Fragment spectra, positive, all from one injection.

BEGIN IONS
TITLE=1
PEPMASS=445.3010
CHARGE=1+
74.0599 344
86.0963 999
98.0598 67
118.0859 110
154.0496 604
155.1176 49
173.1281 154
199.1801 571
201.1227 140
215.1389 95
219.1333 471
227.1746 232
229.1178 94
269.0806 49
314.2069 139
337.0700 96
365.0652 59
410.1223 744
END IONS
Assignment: Likely formula C21H40N4O6 ([M+H]+, ion C21H41N4O6+). (p = 0.99). Observed at 4.8 min.
Annotated peaks: 314.2069 C15H28N3O4+ (loss of C6H13NO2); 229.1178 C10H17N2O4+; 227.1746 C12H23N2O2+; 219.1333 C9H19N2O4+; 215.1389 C10H19N2O3+; 201.1227 C9H17N2O3+; 199.1801 C11H23N2O+; 173.1281 C8H17N2O2+; 155.1176 C8H15N2O+; 154.0496 C7H8NO3+; 118.0859 C5H12NO2+; 98.0598 C5H8NO+; 86.0963 C5H12N+; 74.0599 C3H8NO+

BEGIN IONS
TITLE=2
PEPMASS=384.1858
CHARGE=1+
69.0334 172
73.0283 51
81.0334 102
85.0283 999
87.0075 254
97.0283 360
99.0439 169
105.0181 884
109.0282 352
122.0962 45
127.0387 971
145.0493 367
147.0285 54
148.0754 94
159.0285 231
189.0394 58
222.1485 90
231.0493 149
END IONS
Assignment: Likely formula C15H26O10 ([M+NH4]+, ion C15H30NO10+). Class: Organooxygen compounds. (p = 1.00). Observed at 5.1 min.
Annotated peaks: 222.1485 C13H20NO2+ (loss of C2H10O8); 189.0394 C7H9O6+ (loss of C8H21NO4); 159.0285 C6H7O5+; 147.0285 C5H7O5+; 145.0493 C6H9O4+; 127.0387 C6H7O3+; 109.0282 C6H5O2+; 105.0181 C3H5O4+; 99.0439 C5H7O2+; 97.0283 C5H5O2+; 87.0075 C3H3O3+; 85.0283 C4H5O2+; 81.0334 C5H5O+; 73.0283 C3H5O2+; 69.0334 C4H5O+
Structure candidates for C15H26O10 [M+NH4]+, most likely first: CCCCOCCOC1OC(COC(=O)CC(=O)O)C(O)C(O)C1O (in silico): 19%; something else: 81%

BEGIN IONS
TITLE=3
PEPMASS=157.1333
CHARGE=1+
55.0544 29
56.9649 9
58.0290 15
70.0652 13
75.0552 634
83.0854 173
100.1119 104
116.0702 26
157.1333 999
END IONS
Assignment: Ion formula C8H17N2O+; adduct and structure open. (p = 1.00). Observed at 5.2 min.
Annotated peaks: 157.1333 precursor; 100.1119 C6H14N+ (loss of C2H3NO); 83.0854 C6H11+ (loss of C2H6N2O); 75.0552 C2H7N2O+ (loss of C6H10); 55.0544 C4H7+ (loss of C4H10N2O)

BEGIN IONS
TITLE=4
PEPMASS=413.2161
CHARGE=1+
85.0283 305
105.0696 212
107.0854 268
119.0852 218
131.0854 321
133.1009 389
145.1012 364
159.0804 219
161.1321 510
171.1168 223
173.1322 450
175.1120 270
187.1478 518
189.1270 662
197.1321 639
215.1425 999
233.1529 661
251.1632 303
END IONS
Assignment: Ion formula C21H33O8+; adduct and structure open. Class: Prenol lipids. (p = 0.99). Observed at 4.7 min.
Annotated peaks: 251.1632 C15H23O3+ (loss of C6H10O5); 233.1529 C15H21O2+ (loss of C6H12O6); 215.1425 C15H19O+ (loss of C6H14O7); 197.1321 C15H17+; 189.1270 C13H17O+; 187.1478 C14H19+; 175.1120 C12H15O+; 173.1322 C13H17+; 171.1168 C13H15+; 161.1321 C12H17+; 159.0804 C11H11O+; 145.1012 C11H13+; 133.1009 C10H13+; 131.0854 C10H11+; 119.0852 C9H11+; 107.0854 C8H11+; 105.0696 C8H9+; 85.0283 C4H5O2+

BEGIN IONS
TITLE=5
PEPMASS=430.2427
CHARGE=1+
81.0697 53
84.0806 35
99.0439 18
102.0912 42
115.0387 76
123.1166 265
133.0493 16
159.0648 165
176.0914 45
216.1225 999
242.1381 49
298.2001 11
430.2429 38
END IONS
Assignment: Ion formula C21H36NO8+; adduct and structure open. Class: Carboxylic acids and derivatives. (p = 0.99). Observed at 5.1 min.
Annotated peaks: 430.2429 precursor; 242.1381 C12H20NO4+ (loss of C9H16O4); 216.1225 C10H18NO4+; 176.0914 C7H14NO4+; 159.0648 C7H11O4+; 123.1166 C9H15+; 115.0387 C5H7O3+; 102.0912 C5H12NO+; 81.0697 C6H9+

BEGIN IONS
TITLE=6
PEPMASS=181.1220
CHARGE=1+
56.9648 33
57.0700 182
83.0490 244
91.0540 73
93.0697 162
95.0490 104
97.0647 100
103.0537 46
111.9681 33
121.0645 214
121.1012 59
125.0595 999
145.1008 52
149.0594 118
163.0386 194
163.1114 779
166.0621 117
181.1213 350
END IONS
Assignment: Ion formula C11H17O2+; adduct and structure open. (p = 1.00). Observed at 4.7 min.
Annotated peaks: 181.1213 precursor; 163.1114 C11H15O+ (loss of H2O); 145.1008 C11H13+ (loss of 2 H2O); 125.0595 C7H9O2+ (loss of C4H8); 121.1012 C9H13+ (loss of C2H4O2); 121.0645 C8H9O+ (loss of C3H8O); 103.0537 C8H7+ (loss of C3H10O2); 97.0647 C6H9O+ (loss of C5H8O); 95.0490 C6H7O+ (loss of C5H10O); 93.0697 C7H9+ (loss of C4H8O2); 91.0540 C7H7+ (loss of C4H10O2); 83.0490 C5H7O+ (loss of C6H10O); 57.0700 C4H9+ (loss of C7H8O2)

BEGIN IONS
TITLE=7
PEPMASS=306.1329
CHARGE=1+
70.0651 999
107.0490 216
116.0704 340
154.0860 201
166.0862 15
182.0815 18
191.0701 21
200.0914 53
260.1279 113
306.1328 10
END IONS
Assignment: Likely formula C16H19NO5 ([M+H]+, ion C16H20NO5+). (p = 0.98). Observed at 5.3 min.
Annotated peaks: 306.1328 precursor; 260.1279 C15H18NO3+ (loss of CH2O2); 200.0914 C9H14NO4+ (loss of C7H6O); 154.0860 C8H12NO2+ (loss of C8H8O3); 116.0704 C5H10NO2+ (loss of C11H10O3); 107.0490 C7H7O+ (loss of C9H13NO4); 70.0651 C4H8N+
Structure candidates for C16H19NO5 [M+H]+, most likely first: O=C(CCc1ccc(O)cc1)CC(=O)N1CCCC1C(=O)O (in silico): 17%; something else: 83%

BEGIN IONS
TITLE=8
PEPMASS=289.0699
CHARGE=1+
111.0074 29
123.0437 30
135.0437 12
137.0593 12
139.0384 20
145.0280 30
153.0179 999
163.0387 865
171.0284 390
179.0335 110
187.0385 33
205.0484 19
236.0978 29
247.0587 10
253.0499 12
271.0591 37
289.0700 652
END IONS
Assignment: Ion formula C15H13O6+; adduct and structure open. Class: Linear 1,3-diarylpropanoids. May be an in-source fragment. (p = 1.00). Observed at 5.0 min.
Annotated peaks: 289.0700 precursor; 179.0335 C9H7O4+ (loss of C6H6O2); 171.0284 C7H7O5+ (loss of C8H6O); 163.0387 C9H7O3+ (loss of C6H6O3); 153.0179 C7H5O4+ (loss of C8H8O2)

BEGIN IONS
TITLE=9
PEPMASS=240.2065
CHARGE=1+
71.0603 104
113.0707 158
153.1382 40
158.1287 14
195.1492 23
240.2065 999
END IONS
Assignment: Ion formula C13H26N3O+; adduct and structure open. (p = 0.95). Observed at 4.6 min.
Annotated peaks: 240.2065 precursor; 195.1492 C11H19N2O+ (loss of C2H7N); 158.1287 C7H16N3O+ (loss of C6H10); 153.1382 C9H17N2+ (loss of C4H9NO); 113.0707 C5H9N2O+ (loss of C8H17N); 71.0603 C3H7N2+ (loss of C10H19NO)

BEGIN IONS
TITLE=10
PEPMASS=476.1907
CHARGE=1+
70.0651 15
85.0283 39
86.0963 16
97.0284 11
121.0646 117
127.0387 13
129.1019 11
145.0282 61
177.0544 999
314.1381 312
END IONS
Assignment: Ion formula C24H30NO9+; adduct and structure open. Class: Organooxygen compounds. (p = 1.00). Observed at 4.8 min.
Annotated peaks: 314.1381 C18H20NO4+ (loss of C6H10O5); 177.0544 C10H9O3+; 145.0282 C9H5O2+; 121.0646 C8H9O+

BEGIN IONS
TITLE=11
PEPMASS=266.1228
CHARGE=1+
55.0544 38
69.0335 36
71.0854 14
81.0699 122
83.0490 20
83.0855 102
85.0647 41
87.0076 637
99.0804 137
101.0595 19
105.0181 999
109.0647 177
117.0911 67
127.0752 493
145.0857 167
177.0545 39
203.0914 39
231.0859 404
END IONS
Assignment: Ion formula C10H20NO7+; adduct and structure open. (p = 1.00). Observed at 4.7 min.
Annotated peaks: 231.0859 C10H15O6+ (loss of H2O + NH3); 145.0857 C7H13O3+ (loss of C3H7NO4); 127.0752 C7H11O2+ (loss of C3H9NO5); 117.0911 C6H13O2+ (loss of C4H7NO5); 109.0647 C7H9O+ (loss of C3H11NO6); 105.0181 C3H5O4+ (loss of C7H15NO3); 99.0804 C6H11O+ (loss of C4H9NO6); 87.0076 C3H3O3+ (loss of C7H17NO4); 85.0647 C5H9O+ (loss of C5H11NO6); 83.0855 C6H11+ (loss of C4H9NO7); 81.0699 C6H9+ (loss of C4H11NO7)

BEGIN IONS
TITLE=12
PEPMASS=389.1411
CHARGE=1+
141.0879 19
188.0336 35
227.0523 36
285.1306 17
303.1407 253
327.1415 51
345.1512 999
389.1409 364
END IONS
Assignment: Likely formula C15H26O10 ([M+Na]+, ion C15H26NaO10+). (p = 0.99). Observed at 5.1 min.
Annotated peaks: 389.1409 precursor; 345.1512 C14H26NaO8+ (loss of CO2); 327.1415 C14H24NaO7+ (loss of CH2O3); 303.1407 C12H24NaO7+ (loss of C3H2O3)

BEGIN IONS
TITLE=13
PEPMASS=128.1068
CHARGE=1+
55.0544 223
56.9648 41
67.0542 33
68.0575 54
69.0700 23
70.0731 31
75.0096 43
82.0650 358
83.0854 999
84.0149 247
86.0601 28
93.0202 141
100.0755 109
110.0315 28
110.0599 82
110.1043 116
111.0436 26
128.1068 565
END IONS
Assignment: Ion formula C7H14NO+; adduct and structure open. (p = 1.00). Observed at 5.1 min.
Annotated peaks: 128.1068 precursor; 100.0755 C5H10NO+ (loss of C2H4); 83.0854 C6H11+ (loss of CH3NO); 82.0650 C5H8N+ (loss of C2H6O); 55.0544 C4H7+ (loss of C3H7NO)
Structure candidates for C7H13NO [M+H]+, most likely first: N-Cyclohexylformamide, O=CNC1CCCCC1: 38%; Cyclohexanecarboxamide, NC(=O)C1CCCCC1: 6%; something else: 56%

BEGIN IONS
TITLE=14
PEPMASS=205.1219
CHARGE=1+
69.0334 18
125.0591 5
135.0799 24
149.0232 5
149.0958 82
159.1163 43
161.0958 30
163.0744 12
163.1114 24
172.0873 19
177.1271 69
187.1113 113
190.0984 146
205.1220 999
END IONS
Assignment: Ion formula C13H17O2+; adduct and structure open. (p = 1.00). Observed at 5.1 min.
Annotated peaks: 205.1220 precursor; 190.0984 C12H14O2+•; 187.1113 C13H15O+ (loss of H2O); 177.1271 C12H17O+ (loss of CO); 172.0873 C12H12O+•; 163.1114 C11H15O+ (loss of C2H2O); 163.0744 C10H11O2+ (loss of C3H6); 161.0958 C11H13O+ (loss of C2H4O); 159.1163 C12H15+ (loss of CH2O2); 149.0958 C10H13O+ (loss of C3H4O); 135.0799 C9H11O+ (loss of C4H6O); 69.0334 C4H5O+ (loss of C9H12O)

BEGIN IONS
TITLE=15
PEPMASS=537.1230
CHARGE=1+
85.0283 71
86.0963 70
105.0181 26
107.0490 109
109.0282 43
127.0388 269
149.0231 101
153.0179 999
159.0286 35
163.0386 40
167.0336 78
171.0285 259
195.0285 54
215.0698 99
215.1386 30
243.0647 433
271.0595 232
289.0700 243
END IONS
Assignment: Ion formula C24H25O14+; adduct and structure open. Class: Flavonoids. (p = 1.00). Observed at 4.8 min.
Annotated peaks: 289.0700 C15H13O6+; 271.0595 C15H11O5+; 243.0647 C14H11O4+; 215.0698 C13H11O3+; 195.0285 C9H7O5+; 171.0285 C7H7O5+; 167.0336 C8H7O4+; 163.0386 C9H7O3+; 153.0179 C7H5O4+; 149.0231 C8H5O3+; 127.0388 C6H7O3+; 109.0282 C6H5O2+; 107.0490 C7H7O+; 85.0283 C4H5O2+

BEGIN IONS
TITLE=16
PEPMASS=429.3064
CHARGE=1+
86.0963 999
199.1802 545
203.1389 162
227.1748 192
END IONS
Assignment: Likely formula C21H40N4O5 ([M+H]+, ion C21H41N4O5+). Class: Polypeptides. (p = 0.99). Observed at 4.9 min.
Annotated peaks: 227.1748 C12H23N2O2+; 203.1389 C9H19N2O3+; 199.1802 C11H23N2O+; 86.0963 C5H12N+

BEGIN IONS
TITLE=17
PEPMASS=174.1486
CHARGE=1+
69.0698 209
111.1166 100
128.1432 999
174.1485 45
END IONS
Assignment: Likely formula C9H19NO2 ([M+H]+, ion C9H20NO2+). Class: Carboxylic acids and derivatives. (p = 0.99). Observed at 5.0 min.
Annotated peaks: 174.1485 precursor; 128.1432 C8H18N+ (loss of CH2O2); 111.1166 C8H15+ (loss of CH5NO2); 69.0698 C5H9+ (loss of C4H11NO2)
Structure candidates for C9H19NO2 [M+H]+, most likely first: 2-Amino-7-methyloctanoic acid, CC(C)CCCCC(N)C(=O)O: 7%; 2-Aminononanoic acid, CCCCCCCC(N)C(=O)O: 6%; something else: 87%

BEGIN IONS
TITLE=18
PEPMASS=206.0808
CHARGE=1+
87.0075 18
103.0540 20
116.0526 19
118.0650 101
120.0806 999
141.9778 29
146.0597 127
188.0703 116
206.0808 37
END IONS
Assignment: Ion formula C11H12NO3+; adduct and structure open. May be an in-source fragment. (p = 1.00). Observed at 4.9 min.
Annotated peaks: 206.0808 precursor; 188.0703 C11H10NO2+ (loss of H2O); 146.0597 C9H8NO+ (loss of C2H4O2); 120.0806 C8H10N+ (loss of C3H2O3); 118.0650 C8H8N+ (loss of C3H4O3)

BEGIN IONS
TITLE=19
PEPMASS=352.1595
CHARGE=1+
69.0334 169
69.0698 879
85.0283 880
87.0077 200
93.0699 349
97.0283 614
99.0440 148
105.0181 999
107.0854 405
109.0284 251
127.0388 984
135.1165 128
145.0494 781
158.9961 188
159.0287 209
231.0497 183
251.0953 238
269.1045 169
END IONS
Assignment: Likely formula C14H22O9 ([M+NH4]+, ion C14H26NO9+). (p = 0.97). Observed at 4.6 min.
Annotated peaks: 159.0287 C6H7O5+ (loss of C8H19NO4); 145.0494 C6H9O4+; 135.1165 C10H15+; 127.0388 C6H7O3+; 109.0284 C6H5O2+; 107.0854 C8H11+; 105.0181 C3H5O4+; 99.0440 C5H7O2+; 97.0283 C5H5O2+; 93.0699 C7H9+; 87.0077 C3H3O3+; 85.0283 C4H5O2+; 69.0698 C5H9+; 69.0334 C4H5O+
Structure candidates for C14H22O9 [M+NH4]+, most likely first: CC(C)=CCOC1OC(COC(=O)CC(=O)O)C(O)C(O)C1O (in silico): 10%; C=CC(C)(C)OC1OC(COC(=O)CC(=O)O)C(O)C(O)C1O (in silico): 4%; something else: 86%

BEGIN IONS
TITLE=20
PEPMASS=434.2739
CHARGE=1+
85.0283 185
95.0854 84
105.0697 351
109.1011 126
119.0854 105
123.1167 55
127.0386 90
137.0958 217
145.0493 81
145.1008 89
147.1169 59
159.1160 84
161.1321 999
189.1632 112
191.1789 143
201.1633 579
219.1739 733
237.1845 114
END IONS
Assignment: Likely formula C21H36O8 ([M+NH4]+, ion C21H40NO8+). Class: Prenol lipids. (p = 0.99). Observed at 5.3 min.
Annotated peaks: 237.1845 C15H25O2+ (loss of C6H15NO6); 219.1739 C15H23O+; 201.1633 C15H21+; 191.1789 C14H23+; 189.1632 C14H21+; 161.1321 C12H17+; 159.1160 C12H15+; 147.1169 C11H15+; 145.1008 C11H13+; 145.0493 C6H9O4+; 137.0958 C9H13O+; 127.0386 C6H7O3+; 123.1167 C9H15+; 119.0854 C9H11+; 109.1011 C8H13+; 105.0697 C8H9+; 95.0854 C7H11+; 85.0283 C4H5O2+

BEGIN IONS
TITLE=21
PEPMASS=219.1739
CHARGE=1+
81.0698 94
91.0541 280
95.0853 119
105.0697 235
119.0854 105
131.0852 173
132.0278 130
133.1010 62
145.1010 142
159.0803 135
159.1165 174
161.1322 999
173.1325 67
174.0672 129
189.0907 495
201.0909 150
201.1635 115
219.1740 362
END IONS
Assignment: Ion formula C15H23O+; adduct and structure open. (p = 0.92). Observed at 4.9 min.
Annotated peaks: 219.1740 precursor; 201.1635 C15H21+ (loss of H2O); 173.1325 C13H17+ (loss of C2H6O); 161.1322 C12H17+ (loss of C3H6O); 159.1165 C12H15+ (loss of C3H8O); 145.1010 C11H13+ (loss of C4H10O); 133.1010 C10H13+ (loss of C5H10O); 131.0852 C10H11+ (loss of C5H12O); 119.0854 C9H11+ (loss of C6H12O); 105.0697 C8H9+ (loss of C7H14O); 95.0853 C7H11+ (loss of C8H12O); 91.0541 C7H7+ (loss of C8H16O); 81.0698 C6H9+ (loss of C9H14O)

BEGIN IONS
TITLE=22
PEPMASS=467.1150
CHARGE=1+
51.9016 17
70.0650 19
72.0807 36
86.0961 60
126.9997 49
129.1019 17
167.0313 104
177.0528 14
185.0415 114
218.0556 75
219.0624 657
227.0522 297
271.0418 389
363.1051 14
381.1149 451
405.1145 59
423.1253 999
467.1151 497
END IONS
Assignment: Likely formula C19H24O12 ([M+Na]+, ion C19H24NaO12+). Class: Organooxygen compounds. (p = 0.96). Observed at 4.5 min.
Annotated peaks: 467.1151 precursor; 423.1253 C18H24NaO10+ (loss of CO2); 405.1145 C18H22NaO9+ (loss of CH2O3); 381.1149 C16H22NaO9+ (loss of C3H2O3); 271.0418 C9H12NaO8+ (loss of C10H12O4); 227.0522 C8H12NaO6+; 219.0624 C10H12NaO4+; 185.0415 C6H10NaO5+; 167.0313 C6H8NaO4+; 126.9997 C3H4NaO4+

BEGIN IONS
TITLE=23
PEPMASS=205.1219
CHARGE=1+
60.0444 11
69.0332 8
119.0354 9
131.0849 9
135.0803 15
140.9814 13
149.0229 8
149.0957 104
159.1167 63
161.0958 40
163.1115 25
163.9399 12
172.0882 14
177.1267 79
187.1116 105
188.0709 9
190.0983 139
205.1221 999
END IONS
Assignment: Ion formula C13H17O2+; adduct and structure open. (p = 1.00). Observed at 4.6 min.
Annotated peaks: 205.1221 precursor; 190.0983 C12H14O2+•; 187.1116 C13H15O+ (loss of H2O); 177.1267 C12H17O+ (loss of CO); 163.1115 C11H15O+ (loss of C2H2O); 161.0958 C11H13O+ (loss of C2H4O); 159.1167 C12H15+ (loss of CH2O2); 149.0957 C10H13O+ (loss of C3H4O); 135.0803 C9H11O+ (loss of C4H6O); 131.0849 C10H11+ (loss of C3H6O2); 69.0332 C4H5O+ (loss of C9H12O)

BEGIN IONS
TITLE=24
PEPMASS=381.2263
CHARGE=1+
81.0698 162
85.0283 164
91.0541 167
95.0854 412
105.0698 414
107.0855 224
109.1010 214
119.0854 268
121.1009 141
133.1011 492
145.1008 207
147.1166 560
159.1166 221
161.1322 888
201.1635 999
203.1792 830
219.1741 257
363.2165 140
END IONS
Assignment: The ion is best explained as C21H33O6+. Observed at 4.9 min.
Annotated peaks: 363.2165 C21H31O5+ (loss of H2O); 219.1741 C15H23O+ (loss of C6H10O5); 203.1792 C15H23+ (loss of C6H10O6); 201.1635 C15H21+ (loss of C6H12O6); 161.1322 C12H17+; 159.1166 C12H15+; 147.1166 C11H15+; 145.1008 C11H13+; 133.1011 C10H13+; 121.1009 C9H13+; 119.0854 C9H11+; 109.1010 C8H13+; 107.0855 C8H11+; 105.0698 C8H9+; 95.0854 C7H11+; 91.0541 C7H7+; 85.0283 C4H5O2+; 81.0698 C6H9+

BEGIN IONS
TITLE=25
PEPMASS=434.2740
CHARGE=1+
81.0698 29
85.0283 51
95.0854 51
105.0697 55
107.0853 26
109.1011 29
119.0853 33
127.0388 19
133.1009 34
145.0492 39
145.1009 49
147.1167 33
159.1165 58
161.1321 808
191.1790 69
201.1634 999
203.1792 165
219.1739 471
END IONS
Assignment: Likely formula C21H36O8 ([M+NH4]+, ion C21H40NO8+). (p = 0.99). Observed at 4.9 min.
Annotated peaks: 219.1739 C15H23O+; 203.1792 C15H23+; 201.1634 C15H21+; 191.1790 C14H23+; 161.1321 C12H17+; 159.1165 C12H15+; 145.1009 C11H13+; 105.0697 C8H9+; 95.0854 C7H11+; 85.0283 C4H5O2+

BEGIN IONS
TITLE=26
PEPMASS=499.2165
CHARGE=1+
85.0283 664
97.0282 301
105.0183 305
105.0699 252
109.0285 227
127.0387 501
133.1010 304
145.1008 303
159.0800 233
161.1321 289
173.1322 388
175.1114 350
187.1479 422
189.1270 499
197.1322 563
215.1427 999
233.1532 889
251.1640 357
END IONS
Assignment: Precursor ion composition C24H35O11+; no structure assigned. Observed at 5.3 min.
Annotated peaks: 251.1640 C15H23O3+; 233.1532 C15H21O2+; 215.1427 C15H19O+; 197.1322 C15H17+; 189.1270 C13H17O+; 187.1479 C14H19+; 175.1114 C12H15O+; 173.1322 C13H17+; 161.1321 C12H17+; 159.0800 C11H11O+; 145.1008 C11H13+; 133.1010 C10H13+; 127.0387 C6H7O3+; 109.0285 C6H5O2+; 105.0699 C8H9+; 105.0183 C3H5O4+; 97.0282 C5H5O2+; 85.0283 C4H5O2+

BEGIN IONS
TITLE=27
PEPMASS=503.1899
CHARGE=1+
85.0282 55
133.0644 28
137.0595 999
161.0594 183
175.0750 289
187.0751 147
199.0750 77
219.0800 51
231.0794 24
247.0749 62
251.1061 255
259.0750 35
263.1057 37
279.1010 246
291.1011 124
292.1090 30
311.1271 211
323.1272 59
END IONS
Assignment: Ion formula C26H31O10+; adduct and structure open. (p = 1.00). Observed at 4.9 min.
Annotated peaks: 323.1272 C20H19O4+ (loss of C6H12O6); 311.1271 C19H19O4+ (loss of C7H12O6); 291.1011 C19H15O3+; 279.1010 C18H15O3+; 251.1061 C17H15O2+; 247.0749 C17H11O2+; 219.0800 C16H11O+; 199.0750 C13H11O2+; 187.0751 C12H11O2+; 175.0750 C11H11O2+; 161.0594 C10H9O2+; 137.0595 C8H9O2+; 85.0282 C4H5O2+

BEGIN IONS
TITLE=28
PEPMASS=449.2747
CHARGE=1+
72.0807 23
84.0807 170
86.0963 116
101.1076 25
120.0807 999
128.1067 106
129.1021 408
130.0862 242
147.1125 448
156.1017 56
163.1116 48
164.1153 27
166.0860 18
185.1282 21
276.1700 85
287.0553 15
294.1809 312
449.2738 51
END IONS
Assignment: Likely formula C23H36N4O5 ([M+H]+, ion C23H37N4O5+). Class: Polypeptides. (p = 1.00). Observed at 5.2 min.
Annotated peaks: 449.2738 precursor; 294.1809 C15H24N3O3+ (loss of C8H13NO2); 276.1700 C15H22N3O2+ (loss of C8H15NO3); 163.1116 C11H15O+; 156.1017 C8H14NO2+; 147.1125 C6H15N2O2+; 130.0862 C6H12NO2+; 129.1021 C6H13N2O+; 128.1067 C7H14NO+; 120.0807 C8H10N+; 86.0963 C5H12N+; 84.0807 C5H10N+
Structure candidates for C23H36N4O5 [M+H]+, most likely first: CCC(C)C(NC(C)=O)C(=O)NC(Cc1ccccc1)C(=O)NC(CCCCN)C(=O)O (in silico): 12%; CC(=O)NC(CC(C)C)C(=O)NC(Cc1ccccc1)C(=O)NC(CCCCN)C(=O)O (in silico): 8%; something else: 80%

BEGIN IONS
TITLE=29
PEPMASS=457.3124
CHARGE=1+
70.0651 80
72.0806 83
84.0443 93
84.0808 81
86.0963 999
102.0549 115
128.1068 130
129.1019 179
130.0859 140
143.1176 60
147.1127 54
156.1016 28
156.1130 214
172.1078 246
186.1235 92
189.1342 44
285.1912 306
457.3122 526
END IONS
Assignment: Likely formula C21H40N6O5 ([M+H]+, ion C21H41N6O5+). (p = 0.95). Observed at 5.0 min.
Annotated peaks: 457.3122 precursor; 285.1912 C13H25N4O3+ (loss of C8H16N2O2); 189.1342 C7H17N4O2+; 186.1235 C8H16N3O2+; 172.1078 C7H14N3O2+; 156.1130 C7H14N3O+; 147.1127 C6H15N2O2+; 143.1176 C7H15N2O+; 130.0859 C6H12NO2+; 129.1019 C6H13N2O+; 128.1068 C7H14NO+; 102.0549 C4H8NO2+; 86.0963 C5H12N+; 84.0808 C5H10N+; 84.0443 C4H6NO+; 72.0806 C4H10N+; 70.0651 C4H8N+

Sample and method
Organism: Nicotiana benthamiana
Mass spectrometer: Q Exactive
Preparation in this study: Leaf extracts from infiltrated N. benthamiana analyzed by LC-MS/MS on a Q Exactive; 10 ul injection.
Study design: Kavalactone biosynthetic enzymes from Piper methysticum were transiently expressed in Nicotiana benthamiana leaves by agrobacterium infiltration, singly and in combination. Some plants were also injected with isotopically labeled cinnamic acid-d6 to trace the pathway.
Material: leaf
Treatment: cinnamic acid-d6 injection
Genotype: expressing PmSPS1, PmSPS2 and PmOMT4
Study: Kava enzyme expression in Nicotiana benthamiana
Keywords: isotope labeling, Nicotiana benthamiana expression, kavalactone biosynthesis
